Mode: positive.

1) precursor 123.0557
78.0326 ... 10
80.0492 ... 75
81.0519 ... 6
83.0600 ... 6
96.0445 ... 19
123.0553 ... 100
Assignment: Fragment formulas: 96.0445 C5H6NO+, 80.0492 C5H6N+, 78.0326 C5H4N+. Ion formula C6H7N2O+; adduct and structure open. (p = 1.00). Eluted at 5.9 min.

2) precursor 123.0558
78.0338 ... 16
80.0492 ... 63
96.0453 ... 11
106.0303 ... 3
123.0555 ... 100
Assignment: Peaks explained: 106.0303 C6H4NO+, 96.0453 C5H6NO+, 80.0492 C5H6N+, 78.0338 C5H4N+. Best structure, with high confidence: Nicotinamide, NC(=O)c1cccnc1 (C6H6N2O, [M+H]+). (p = 0.91). Eluted at 5.3 min.
Ranked candidates for C6H6N2O [M+H]+: Nicotinamide, NC(=O)c1cccnc1 91%; other 9%

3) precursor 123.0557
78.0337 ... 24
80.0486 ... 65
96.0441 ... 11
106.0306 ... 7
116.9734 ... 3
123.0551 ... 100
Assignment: Fragment formulas: 106.0306 C6H4NO+, 96.0441 C5H6NO+, 80.0486 C5H6N+, 78.0337 C5H4N+. Ion formula C6H7N2O+; adduct and structure open. (p = 1.00). Eluted at 5.9 min.

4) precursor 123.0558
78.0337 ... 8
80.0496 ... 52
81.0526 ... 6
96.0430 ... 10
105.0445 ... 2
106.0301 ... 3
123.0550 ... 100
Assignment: Peaks explained: 96.0430 C5H6NO+, 80.0496 C5H6N+. Best structure, with high confidence: Nicotinamide, NC(=O)c1cccnc1 (C6H6N2O, [M+H]+). Class: Pyridines and derivatives. (p = 0.91). Eluted at 6.0 min.
Ranked candidates for C6H6N2O [M+H]+: Nicotinamide, NC(=O)c1cccnc1 91%; other 9%

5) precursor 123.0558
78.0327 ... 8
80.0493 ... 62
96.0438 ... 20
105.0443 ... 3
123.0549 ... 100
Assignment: Ion formula C6H7N2O+; adduct and structure open. Class: Pyridines and derivatives. (p = 1.00). Eluted at 6.0 min.

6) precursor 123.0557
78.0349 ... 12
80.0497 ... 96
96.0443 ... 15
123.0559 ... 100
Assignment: Fragments: 96.0443 C5H6NO+, 80.0497 C5H6N+. Best structure, with high confidence: Nicotinamide, NC(=O)c1cccnc1 (C6H6N2O, [M+H]+). (p = 0.90). Eluted at 5.2 min.
Ranked candidates for C6H6N2O [M+H]+: Nicotinamide, NC(=O)c1cccnc1 90%; other 10%

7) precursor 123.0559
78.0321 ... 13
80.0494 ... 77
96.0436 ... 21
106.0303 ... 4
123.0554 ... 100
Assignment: Assigned ions: 106.0303 C6H4NO+, 96.0436 C5H6NO+, 80.0494 C5H6N+, 78.0321 C5H4N+. Best structure, with high confidence: Nicotinamide, NC(=O)c1cccnc1 (C6H6N2O, [M+H]+). (p = 0.90). Eluted at 5.7 min.
Ranked candidates for C6H6N2O [M+H]+: Nicotinamide, NC(=O)c1cccnc1 90%; other 10%

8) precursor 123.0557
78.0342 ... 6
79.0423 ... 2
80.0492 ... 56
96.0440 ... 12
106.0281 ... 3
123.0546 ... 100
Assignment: Assigned ions: 96.0440 C5H6NO+, 80.0492 C5H6N+. Best structure, with high confidence: Nicotinamide, NC(=O)c1cccnc1 (C6H6N2O, [M+H]+). Class: Pyridines and derivatives. (p = 0.90). Eluted at 5.2 min.
Ranked candidates for C6H6N2O [M+H]+: Nicotinamide, NC(=O)c1cccnc1 90%; other 10%

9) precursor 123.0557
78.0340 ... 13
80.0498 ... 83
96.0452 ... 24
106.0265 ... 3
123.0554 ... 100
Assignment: Main product ions: 96.0452 C5H6NO+, 80.0498 C5H6N+, 78.0340 C5H4N+. Best structure, with high confidence: Nicotinamide, NC(=O)c1cccnc1 (C6H6N2O, [M+H]+). (p = 0.91). Eluted at 5.6 min.
Ranked candidates for C6H6N2O [M+H]+: Nicotinamide, NC(=O)c1cccnc1 91%; other 9%

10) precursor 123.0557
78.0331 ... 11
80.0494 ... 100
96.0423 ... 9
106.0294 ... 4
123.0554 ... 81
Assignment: Main product ions: 106.0294 C6H4NO+, 80.0494 C5H6N+, 78.0331 C5H4N+. Best structure, with high confidence: Nicotinamide, NC(=O)c1cccnc1 (C6H6N2O, [M+H]+). Class: Pyridines and derivatives. (p = 0.90). Eluted at 5.8 min.
Ranked candidates for C6H6N2O [M+H]+: Nicotinamide, NC(=O)c1cccnc1 90%; other 10%

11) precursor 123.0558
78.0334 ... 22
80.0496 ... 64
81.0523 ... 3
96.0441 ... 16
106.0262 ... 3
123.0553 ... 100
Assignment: Assigned ions: 96.0441 C5H6NO+, 80.0496 C5H6N+, 78.0334 C5H4N+. Best structure, with high confidence: Nicotinamide, NC(=O)c1cccnc1 (C6H6N2O, [M+H]+). Class: Pyridines and derivatives. (p = 0.90). Eluted at 5.8 min.
Ranked candidates for C6H6N2O [M+H]+: Nicotinamide, NC(=O)c1cccnc1 90%; other 10%

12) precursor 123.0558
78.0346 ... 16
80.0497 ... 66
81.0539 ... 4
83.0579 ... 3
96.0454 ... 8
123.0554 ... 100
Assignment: Peaks explained: 80.0497 C5H6N+, 78.0346 C5H4N+. Ion formula C6H7N2O+; adduct and structure open. (p = 1.00). Eluted at 5.9 min.

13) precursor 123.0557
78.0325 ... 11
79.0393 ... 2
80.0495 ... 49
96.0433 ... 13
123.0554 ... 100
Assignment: Main product ions: 96.0433 C5H6NO+, 80.0495 C5H6N+. Best structure, with high confidence: Nicotinamide, NC(=O)c1cccnc1 (C6H6N2O, [M+H]+). (p = 0.90). Eluted at 5.2 min.
Ranked candidates for C6H6N2O [M+H]+: Nicotinamide, NC(=O)c1cccnc1 90%; other 10%

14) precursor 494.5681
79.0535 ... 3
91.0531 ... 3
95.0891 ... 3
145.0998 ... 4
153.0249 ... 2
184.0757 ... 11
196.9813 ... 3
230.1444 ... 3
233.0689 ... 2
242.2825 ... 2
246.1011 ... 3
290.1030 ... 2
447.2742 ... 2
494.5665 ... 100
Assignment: No confident match or formula. Eluted at 5.9 min.

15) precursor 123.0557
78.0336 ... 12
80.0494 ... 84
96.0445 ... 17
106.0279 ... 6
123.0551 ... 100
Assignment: Fragment formulas: 106.0279 C6H4NO+, 96.0445 C5H6NO+, 80.0494 C5H6N+, 78.0336 C5H4N+. Best structure, with high confidence: Nicotinamide, NC(=O)c1cccnc1 (C6H6N2O, [M+H]+). (p = 0.90). Eluted at 5.5 min.
Ranked candidates for C6H6N2O [M+H]+: Nicotinamide, NC(=O)c1cccnc1 90%; other 10%

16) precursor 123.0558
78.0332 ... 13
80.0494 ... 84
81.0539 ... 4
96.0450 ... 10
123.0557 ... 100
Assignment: Fragments: 96.0450 C5H6NO+, 80.0494 C5H6N+, 78.0332 C5H4N+. Best structure, with high confidence: Nicotinamide, NC(=O)c1cccnc1 (C6H6N2O, [M+H]+). (p = 0.90). Eluted at 6.0 min.
Ranked candidates for C6H6N2O [M+H]+: Nicotinamide, NC(=O)c1cccnc1 90%; other 10%

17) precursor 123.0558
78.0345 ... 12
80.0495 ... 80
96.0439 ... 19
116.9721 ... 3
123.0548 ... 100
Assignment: Assigned ions: 96.0439 C5H6NO+, 80.0495 C5H6N+, 78.0345 C5H4N+. Best structure, with high confidence: Nicotinamide, NC(=O)c1cccnc1 (C6H6N2O, [M+H]+). (p = 0.91). Eluted at 5.7 min.
Ranked candidates for C6H6N2O [M+H]+: Nicotinamide, NC(=O)c1cccnc1 91%; other 9%

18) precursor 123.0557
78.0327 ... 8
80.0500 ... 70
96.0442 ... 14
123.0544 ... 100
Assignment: Assigned ions: 96.0442 C5H6NO+, 80.0500 C5H6N+, 78.0327 C5H4N+. Best structure, with high confidence: Nicotinamide, NC(=O)c1cccnc1 (C6H6N2O, [M+H]+). (p = 0.90). Eluted at 5.4 min.
Ranked candidates for C6H6N2O [M+H]+: Nicotinamide, NC(=O)c1cccnc1 90%; other 10%

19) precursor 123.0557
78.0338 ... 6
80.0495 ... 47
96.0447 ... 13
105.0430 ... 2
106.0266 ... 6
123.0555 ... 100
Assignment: Best structure, with high confidence: Nicotinamide, NC(=O)c1cccnc1 (C6H6N2O, [M+H]+). (p = 0.90). Eluted at 5.5 min.
Ranked candidates for C6H6N2O [M+H]+: Nicotinamide, NC(=O)c1cccnc1 90%; other 10%

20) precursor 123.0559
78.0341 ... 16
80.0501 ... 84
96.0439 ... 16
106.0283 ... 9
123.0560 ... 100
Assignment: Fragments: 96.0439 C5H6NO+, 80.0501 C5H6N+, 78.0341 C5H4N+. Best structure, with high confidence: Nicotinamide, NC(=O)c1cccnc1 (C6H6N2O, [M+H]+). (p = 0.90). Eluted at 5.6 min.
Ranked candidates for C6H6N2O [M+H]+: Nicotinamide, NC(=O)c1cccnc1 90%; other 10%

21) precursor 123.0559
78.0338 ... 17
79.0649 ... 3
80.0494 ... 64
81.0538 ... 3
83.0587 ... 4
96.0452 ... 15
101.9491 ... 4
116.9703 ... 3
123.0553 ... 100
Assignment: Assigned ions: 96.0452 C5H6NO+, 80.0494 C5H6N+, 78.0338 C5H4N+. Ion formula C6H7N2O+; adduct and structure open. (p = 1.00). Eluted at 5.9 min.

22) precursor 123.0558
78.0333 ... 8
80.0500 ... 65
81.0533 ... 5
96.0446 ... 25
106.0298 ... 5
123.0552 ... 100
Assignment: Peaks explained: 106.0298 C6H4NO+, 96.0446 C5H6NO+, 80.0500 C5H6N+, 78.0333 C5H4N+. Ion formula C6H7N2O+; adduct and structure open. (p = 1.00). Eluted at 6.0 min.

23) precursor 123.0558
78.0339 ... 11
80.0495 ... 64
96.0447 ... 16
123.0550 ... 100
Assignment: Assigned ions: 96.0447 C5H6NO+, 80.0495 C5H6N+, 78.0339 C5H4N+. Best structure, with high confidence: Nicotinamide, NC(=O)c1cccnc1 (C6H6N2O, [M+H]+). (p = 0.90). Eluted at 5.3 min.
Ranked candidates for C6H6N2O [M+H]+: Nicotinamide, NC(=O)c1cccnc1 90%; other 10%

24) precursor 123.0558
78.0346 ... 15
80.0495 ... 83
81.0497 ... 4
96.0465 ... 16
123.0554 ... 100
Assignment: Best structure, with high confidence: Nicotinamide, NC(=O)c1cccnc1 (C6H6N2O, [M+H]+). (p = 0.90). Eluted at 5.9 min.
Ranked candidates for C6H6N2O [M+H]+: Nicotinamide, NC(=O)c1cccnc1 90%; other 10%

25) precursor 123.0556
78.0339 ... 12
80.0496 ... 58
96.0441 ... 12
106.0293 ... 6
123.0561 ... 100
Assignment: Peaks explained: 106.0293 C6H4NO+, 96.0441 C5H6NO+, 80.0496 C5H6N+, 78.0339 C5H4N+. Best structure, with high confidence: Nicotinamide, NC(=O)c1cccnc1 (C6H6N2O, [M+H]+). (p = 0.90). Eluted at 5.4 min.
Ranked candidates for C6H6N2O [M+H]+: Nicotinamide, NC(=O)c1cccnc1 90%; other 10%

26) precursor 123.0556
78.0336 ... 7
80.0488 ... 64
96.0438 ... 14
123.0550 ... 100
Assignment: Main product ions: 96.0438 C5H6NO+, 80.0488 C5H6N+, 78.0336 C5H4N+. Best structure, with high confidence: Nicotinamide, NC(=O)c1cccnc1 (C6H6N2O, [M+H]+). Class: Pyridines and derivatives. (p = 0.90). Eluted at 5.3 min.
Ranked candidates for C6H6N2O [M+H]+: Nicotinamide, NC(=O)c1cccnc1 90%; other 10%

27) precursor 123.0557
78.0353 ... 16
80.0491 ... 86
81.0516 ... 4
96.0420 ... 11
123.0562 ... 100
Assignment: Fragment formulas: 80.0491 C5H6N+, 78.0353 C5H4N+. Best structure, with high confidence: Nicotinamide, NC(=O)c1cccnc1 (C6H6N2O, [M+H]+). (p = 0.90). Eluted at 5.9 min.
Ranked candidates for C6H6N2O [M+H]+: Nicotinamide, NC(=O)c1cccnc1 90%; other 10%

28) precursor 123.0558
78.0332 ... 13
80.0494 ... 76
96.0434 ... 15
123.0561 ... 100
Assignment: Peaks explained: 96.0434 C5H6NO+, 80.0494 C5H6N+, 78.0332 C5H4N+. Ion formula C6H7N2O+; adduct and structure open. Class: Pyridines and derivatives. (p = 1.00). Eluted at 5.9 min.

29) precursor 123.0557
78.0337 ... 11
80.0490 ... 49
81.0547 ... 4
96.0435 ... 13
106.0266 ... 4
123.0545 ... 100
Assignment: Main product ions: 96.0435 C5H6NO+, 80.0490 C5H6N+, 78.0337 C5H4N+. Best structure, with high confidence: Nicotinamide, NC(=O)c1cccnc1 (C6H6N2O, [M+H]+). (p = 0.90). Eluted at 5.4 min.
Ranked candidates for C6H6N2O [M+H]+: Nicotinamide, NC(=O)c1cccnc1 90%; other 10%

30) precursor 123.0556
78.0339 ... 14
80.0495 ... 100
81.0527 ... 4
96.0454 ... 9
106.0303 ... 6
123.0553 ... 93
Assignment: Fragment formulas: 106.0303 C6H4NO+, 96.0454 C5H6NO+, 80.0495 C5H6N+, 78.0339 C5H4N+. Best structure, with high confidence: Nicotinamide, NC(=O)c1cccnc1 (C6H6N2O, [M+H]+). (p = 0.90). Eluted at 6.0 min.
Ranked candidates for C6H6N2O [M+H]+: Nicotinamide, NC(=O)c1cccnc1 90%; other 10%

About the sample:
MS platform: maXis
Study design: Mice were infected with Leishmania major in the footpad, and infected and uninfected footpad tissue was collected to profile host metabolite changes in cutaneous leishmaniasis. Tissue was extracted with aqueous and organic solvents and analysed by untargeted LC-MS/MS.
Method: aqueous extract
Run type: blank
Study: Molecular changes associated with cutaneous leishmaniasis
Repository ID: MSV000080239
